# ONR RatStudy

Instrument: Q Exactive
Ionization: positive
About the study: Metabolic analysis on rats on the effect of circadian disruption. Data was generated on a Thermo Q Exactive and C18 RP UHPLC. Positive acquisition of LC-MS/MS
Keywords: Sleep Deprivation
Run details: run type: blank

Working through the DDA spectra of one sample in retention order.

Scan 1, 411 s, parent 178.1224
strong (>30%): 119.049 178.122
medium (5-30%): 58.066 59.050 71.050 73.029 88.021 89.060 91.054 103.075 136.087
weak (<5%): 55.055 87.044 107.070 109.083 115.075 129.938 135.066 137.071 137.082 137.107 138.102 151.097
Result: Ion C11H16NO+, likely [M+H]+ of C11H15NO; structure open. (p = 0.97).
Peaks:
  m/z 178.122 C11H16NO+ precursor
  m/z 119.049 C8H7O+ (C3H9N lost)
  m/z 91.054 C7H7+ (C4H9NO lost)
  m/z 71.050 C4H7O+
  m/z 59.050 C3H7O+
  m/z 58.066 C3H8N+
  m/z 55.055 C4H7+

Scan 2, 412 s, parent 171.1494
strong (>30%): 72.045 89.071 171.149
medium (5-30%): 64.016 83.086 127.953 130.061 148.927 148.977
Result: Ion C9H19N2O+, likely [M+H]+ of C9H18N2O; structure open. (p = 0.92).
Peaks:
  m/z 171.149 C9H19N2O+ precursor
  m/z 89.071 C3H9N2O+ (C6H10 lost)
  m/z 83.086 C6H11+ (C3H8N2O lost)
  m/z 72.045 C3H6NO+ (C6H13N lost)
Candidates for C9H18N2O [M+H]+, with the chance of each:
  3-Cyclohexyl-1,1-dimethylurea, CN(C)C(=O)NC1CCCCC1: 0.36
  something else: 0.64

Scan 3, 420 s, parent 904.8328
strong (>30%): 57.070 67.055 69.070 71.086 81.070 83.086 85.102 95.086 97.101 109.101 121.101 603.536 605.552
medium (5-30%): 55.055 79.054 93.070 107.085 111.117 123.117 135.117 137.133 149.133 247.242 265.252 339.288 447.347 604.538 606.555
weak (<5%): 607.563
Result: Level 3: TG 54:2 | C57H106O6 | [M+NH4]+.
Peaks:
  m/z 607.563 C39H75O4+
  m/z 605.552 C39H73O4+
  m/z 603.536 C39H71O4+
  m/z 447.347 C28H47O4+
  m/z 339.288 C21H39O3+
  m/z 265.252 C18H33O+
  m/z 247.242 C18H31+
  m/z 149.133 C11H17+
  m/z 137.133 C10H17+
  m/z 135.117 C10H15+
  m/z 123.117 C9H15+
  m/z 121.101 C9H13+
  m/z 111.117 C8H15+
  m/z 109.101 C8H13+
  m/z 107.085 C8H11+
  m/z 97.101 C7H13+
  m/z 95.086 C7H11+
  m/z 93.070 C7H9+
  m/z 85.102 C6H13+
  m/z 83.086 C6H11+
  m/z 81.070 C6H9+
  m/z 79.054 C6H7+
  m/z 71.086 C5H11+
  m/z 69.070 C5H9+
  m/z 67.055 C5H7+
  m/z 57.070 C4H9+
  m/z 55.055 C4H7+

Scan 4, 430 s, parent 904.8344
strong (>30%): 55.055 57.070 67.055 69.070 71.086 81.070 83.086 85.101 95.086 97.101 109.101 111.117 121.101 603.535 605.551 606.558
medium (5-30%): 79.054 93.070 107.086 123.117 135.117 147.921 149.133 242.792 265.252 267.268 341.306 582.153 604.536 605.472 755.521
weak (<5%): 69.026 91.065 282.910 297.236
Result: [M+NH4]+ of TG 54:2, C57H106O6 (rule-based lipid annotation). Only the total of carbons and double bonds is known.
Peaks:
  m/z 605.551 C39H73O4+
  m/z 603.535 C39H71O4+
  m/z 341.306 C21H41O3+
  m/z 267.268 C18H35O+
  m/z 265.252 C18H33O+
  m/z 149.133 C11H17+
  m/z 135.117 C10H15+
  m/z 123.117 C9H15+
  m/z 121.101 C9H13+
  m/z 111.117 C8H15+
  m/z 109.101 C8H13+
  m/z 107.086 C8H11+
  m/z 97.101 C7H13+
  m/z 95.086 C7H11+
  m/z 93.070 C7H9+
  m/z 85.101 C6H13+
  m/z 83.086 C6H11+
  m/z 81.070 C6H9+
  m/z 79.054 C6H7+
  m/z 71.086 C5H11+
  m/z 69.070 C5H9+
  m/z 67.055 C5H7+
  m/z 57.070 C4H9+
  m/z 55.055 C4H7+

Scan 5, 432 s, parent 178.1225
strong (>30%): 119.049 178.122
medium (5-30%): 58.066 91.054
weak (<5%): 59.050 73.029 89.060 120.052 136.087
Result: The ion is C11H16NO+. (p = 1.00).
Peaks:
  m/z 178.122 C11H16NO+ precursor
  m/z 119.049 C8H7O+ (C3H9N lost)
  m/z 91.054 C7H7+ (C4H9NO lost)
  m/z 59.050 C3H7O+
  m/z 58.066 C3H8N+
Candidates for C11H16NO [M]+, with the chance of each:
  (3-formylphenyl)methyl-trimethylazanium, C[N+](C)(C)Cc1cccc(C=O)c1: 0.17
  (2-formylphenyl)methyl-trimethylazanium, C[N+](C)(C)Cc1ccccc1C=O: 0.17
  trimethyl(phenacyl)azanium, C[N+](C)(C)CC(=O)c1ccccc1: 0.16
  (4-formylphenyl)methyl-trimethylazanium, C[N+](C)(C)Cc1ccc(C=O)cc1: 0.04
  something else: 0.46

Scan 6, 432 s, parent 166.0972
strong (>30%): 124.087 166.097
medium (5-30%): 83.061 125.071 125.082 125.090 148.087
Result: Ion C8H12N3O+, likely [M+H]+ of C8H11N3O; structure open. (p = 0.89).
Peaks:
  m/z 166.097 C8H12N3O+ precursor
  m/z 148.087 C8H10N3+ (H2O lost)
  m/z 125.071 C6H9N2O+ (C2H3N lost)
  m/z 124.087 C6H10N3+ (C2H2O lost)
  m/z 83.061 C4H7N2+ (C4H5NO lost)
Candidates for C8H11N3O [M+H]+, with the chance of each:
  N-(2,5-dimethylpyrimidin-4-yl)acetamide, CC(=O)Nc1nc(C)ncc1C (in silico): 0.09
  CC(=O)Nc1cnc(C)nc1C (in silico): 0.04
  CC(=O)Nc1nc(C)cnc1C (in silico): 0.04
  something else: 0.83

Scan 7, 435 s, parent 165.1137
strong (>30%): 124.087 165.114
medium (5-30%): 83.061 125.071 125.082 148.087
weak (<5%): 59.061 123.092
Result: The ion is C8H13N4+. (p = 1.00).
Peaks:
  m/z 165.114 C8H13N4+ precursor
  m/z 148.087 C8H10N3+ (NH3 lost)
  m/z 125.082 C5H9N4+ (C3H4 lost)
  m/z 124.087 C6H10N3+ (C2H3N lost)
  m/z 123.092 C7H11N2+ (CH2N2 lost)
  m/z 83.061 C4H7N2+ (C4H6N2 lost)
  m/z 59.061 C2H7N2+

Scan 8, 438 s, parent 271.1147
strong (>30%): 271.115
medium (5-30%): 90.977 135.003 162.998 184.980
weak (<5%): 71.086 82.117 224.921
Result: Not annotated.

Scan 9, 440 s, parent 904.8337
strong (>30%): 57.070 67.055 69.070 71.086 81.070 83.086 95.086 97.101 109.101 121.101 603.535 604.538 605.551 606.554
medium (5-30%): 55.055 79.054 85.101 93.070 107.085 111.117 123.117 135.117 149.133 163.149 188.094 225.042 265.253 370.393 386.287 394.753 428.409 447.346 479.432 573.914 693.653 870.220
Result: Level 3: TG 54:2 | C57H106O6 | [M+NH4]+.
Peaks:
  m/z 605.551 C39H73O4+
  m/z 603.535 C39H71O4+
  m/z 447.346 C28H47O4+
  m/z 428.409 C26H54NO3+
  m/z 265.253 C18H33O+
  m/z 163.149 C12H19+
  m/z 149.133 C11H17+
  m/z 135.117 C10H15+
  m/z 123.117 C9H15+
  m/z 121.101 C9H13+
  m/z 111.117 C8H15+
  m/z 109.101 C8H13+
  m/z 107.085 C8H11+
  m/z 97.101 C7H13+
  m/z 95.086 C7H11+
  m/z 93.070 C7H9+
  m/z 85.101 C6H13+
  m/z 83.086 C6H11+
  m/z 81.070 C6H9+
  m/z 79.054 C6H7+
  m/z 71.086 C5H11+
  m/z 69.070 C5H9+
  m/z 67.055 C5H7+
  m/z 57.070 C4H9+
  m/z 55.055 C4H7+

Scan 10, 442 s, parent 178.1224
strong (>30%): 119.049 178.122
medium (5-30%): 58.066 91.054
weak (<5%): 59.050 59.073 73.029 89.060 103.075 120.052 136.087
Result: The ion is C11H16NO+. (p = 1.00).
Peaks:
  m/z 178.122 C11H16NO+ precursor
  m/z 119.049 C8H7O+ (C3H9N lost)
  m/z 91.054 C7H7+ (C4H9NO lost)
  m/z 59.050 C3H7O+
  m/z 58.066 C3H8N+
Candidates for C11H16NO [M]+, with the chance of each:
  (3-formylphenyl)methyl-trimethylazanium, C[N+](C)(C)Cc1cccc(C=O)c1: 0.18
  (2-formylphenyl)methyl-trimethylazanium, C[N+](C)(C)Cc1ccccc1C=O: 0.18
  trimethyl(phenacyl)azanium, C[N+](C)(C)CC(=O)c1ccccc1: 0.16
  (4-formylphenyl)methyl-trimethylazanium, C[N+](C)(C)Cc1ccc(C=O)cc1: 0.04
  something else: 0.44

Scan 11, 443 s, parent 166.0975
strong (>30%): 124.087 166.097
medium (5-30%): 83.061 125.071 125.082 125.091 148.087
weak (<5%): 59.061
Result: Ion C8H12N3O+, likely [M+H]+ of C8H11N3O; structure open. (p = 0.89).
Peaks:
  m/z 166.097 C8H12N3O+ precursor
  m/z 148.087 C8H10N3+ (H2O lost)
  m/z 125.071 C6H9N2O+ (C2H3N lost)
  m/z 124.087 C6H10N3+ (C2H2O lost)
  m/z 83.061 C4H7N2+ (C4H5NO lost)
  m/z 59.061 C2H7N2+
Candidates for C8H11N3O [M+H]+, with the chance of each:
  N-(2,5-dimethylpyrimidin-4-yl)acetamide, CC(=O)Nc1nc(C)ncc1C (in silico): 0.09
  CC(=O)Nc1cnc(C)nc1C (in silico): 0.04
  CC(=O)Nc1nc(C)cnc1C (in silico): 0.04
  something else: 0.83

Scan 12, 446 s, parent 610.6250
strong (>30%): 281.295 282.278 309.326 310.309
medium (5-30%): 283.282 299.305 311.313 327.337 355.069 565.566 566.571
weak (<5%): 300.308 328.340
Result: The ion is C38H80N3O2+. Another ion of the same compound would help confirm this. (p = 0.91).
Peaks:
  m/z 565.566 C36H73N2O2+ (C2H7N lost)
  m/z 327.337 C20H43N2O+
  m/z 310.309 C20H40NO+
  m/z 309.326 C20H41N2+
  m/z 299.305 C18H39N2O+
  m/z 282.278 C18H36NO+
  m/z 281.295 C18H37N2+

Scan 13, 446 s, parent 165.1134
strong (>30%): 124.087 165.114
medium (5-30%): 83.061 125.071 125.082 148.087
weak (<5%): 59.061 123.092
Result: The ion is C8H13N4+. (p = 1.00).
Peaks:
  m/z 165.114 C8H13N4+ precursor
  m/z 148.087 C8H10N3+ (NH3 lost)
  m/z 125.082 C5H9N4+ (C3H4 lost)
  m/z 124.087 C6H10N3+ (C2H3N lost)
  m/z 123.092 C7H11N2+ (CH2N2 lost)
  m/z 83.061 C4H7N2+ (C4H6N2 lost)
  m/z 59.061 C2H7N2+

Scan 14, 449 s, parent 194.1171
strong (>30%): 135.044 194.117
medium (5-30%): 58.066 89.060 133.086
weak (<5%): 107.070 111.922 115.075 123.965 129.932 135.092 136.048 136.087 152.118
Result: The ion is C11H16NO2+. (p = 1.00).
Peaks:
  m/z 194.117 C11H16NO2+ precursor
  m/z 135.044 C8H7O2+ (C3H9N lost)
  m/z 115.075 C6H11O2+ (C5H5N lost)
  m/z 58.066 C3H8N+
Candidates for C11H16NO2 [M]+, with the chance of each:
  (4-carboxyphenyl)methyl-trimethylazanium, C[N+](C)(C)Cc1ccc(C(=O)O)cc1: 0.41
  something else: 0.59

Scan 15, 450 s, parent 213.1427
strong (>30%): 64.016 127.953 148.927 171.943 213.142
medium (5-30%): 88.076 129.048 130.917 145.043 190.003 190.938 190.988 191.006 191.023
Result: Unassigned.

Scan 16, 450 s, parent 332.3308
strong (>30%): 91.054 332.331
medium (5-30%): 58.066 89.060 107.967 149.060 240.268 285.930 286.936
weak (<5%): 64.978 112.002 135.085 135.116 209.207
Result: [M]+ of C23H42N: Benzyl-dimethyl-tetradecylammonium, CCCCCCCCCCCCCC[N+](C)(C)Cc1ccccc1, or an isomer much like it. (p = 0.91).
Peaks:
  m/z 332.331 C23H42N+ precursor
  m/z 240.268 C16H34N+ (C7H8 lost)
  m/z 135.116 C10H15+
  m/z 91.054 C7H7+
  m/z 58.066 C3H8N+
Candidates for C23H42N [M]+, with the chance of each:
  Benzyl-dimethyl-tetradecylammonium, CCCCCCCCCCCCCC[N+](C)(C)Cc1ccccc1: 0.91
  something else: 0.09

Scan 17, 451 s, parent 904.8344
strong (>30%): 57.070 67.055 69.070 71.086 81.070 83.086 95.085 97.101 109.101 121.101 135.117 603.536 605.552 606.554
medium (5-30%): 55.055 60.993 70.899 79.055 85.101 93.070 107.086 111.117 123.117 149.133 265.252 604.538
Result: [M+NH4]+ of TG 54:2, C57H106O6 (rule-based lipid annotation).
Peaks:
  m/z 605.552 C39H73O4+
  m/z 603.536 C39H71O4+
  m/z 265.252 C18H33O+
  m/z 149.133 C11H17+
  m/z 135.117 C10H15+
  m/z 123.117 C9H15+
  m/z 121.101 C9H13+
  m/z 111.117 C8H15+
  m/z 109.101 C8H13+
  m/z 107.086 C8H11+
  m/z 97.101 C7H13+
  m/z 95.085 C7H11+
  m/z 93.070 C7H9+
  m/z 85.101 C6H13+
  m/z 83.086 C6H11+
  m/z 81.070 C6H9+
  m/z 79.055 C6H7+
  m/z 71.086 C5H11+
  m/z 69.070 C5H9+
  m/z 67.055 C5H7+
  m/z 60.993 CHO3+
  m/z 57.070 C4H9+
  m/z 55.055 C4H7+

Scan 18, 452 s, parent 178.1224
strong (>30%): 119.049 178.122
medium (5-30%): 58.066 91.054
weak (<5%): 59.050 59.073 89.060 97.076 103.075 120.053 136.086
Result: The ion is C11H16NO+. (p = 1.00).
Peaks:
  m/z 178.122 C11H16NO+ precursor
  m/z 119.049 C8H7O+ (C3H9N lost)
  m/z 91.054 C7H7+ (C4H9NO lost)
  m/z 59.050 C3H7O+
  m/z 58.066 C3H8N+
Candidates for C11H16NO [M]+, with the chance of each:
  (3-formylphenyl)methyl-trimethylazanium, C[N+](C)(C)Cc1cccc(C=O)c1: 0.18
  (2-formylphenyl)methyl-trimethylazanium, C[N+](C)(C)Cc1ccccc1C=O: 0.18
  trimethyl(phenacyl)azanium, C[N+](C)(C)CC(=O)c1ccccc1: 0.16
  (4-formylphenyl)methyl-trimethylazanium, C[N+](C)(C)Cc1ccc(C=O)cc1: 0.04
  something else: 0.44

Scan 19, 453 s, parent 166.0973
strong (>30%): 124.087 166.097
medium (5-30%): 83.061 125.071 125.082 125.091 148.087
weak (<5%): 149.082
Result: Ion C8H12N3O+, likely [M+H]+ of C8H11N3O; structure open. (p = 0.89).
Peaks:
  m/z 166.097 C8H12N3O+ precursor
  m/z 148.087 C8H10N3+ (H2O lost)
  m/z 125.071 C6H9N2O+ (C2H3N lost)
  m/z 124.087 C6H10N3+ (C2H2O lost)
  m/z 83.061 C4H7N2+ (C4H5NO lost)
Candidates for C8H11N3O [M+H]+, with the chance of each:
  N-(2,5-dimethylpyrimidin-4-yl)acetamide, CC(=O)Nc1nc(C)ncc1C (in silico): 0.09
  CC(=O)Nc1cnc(C)nc1C (in silico): 0.04
  CC(=O)Nc1nc(C)cnc1C (in silico): 0.04
  something else: 0.83
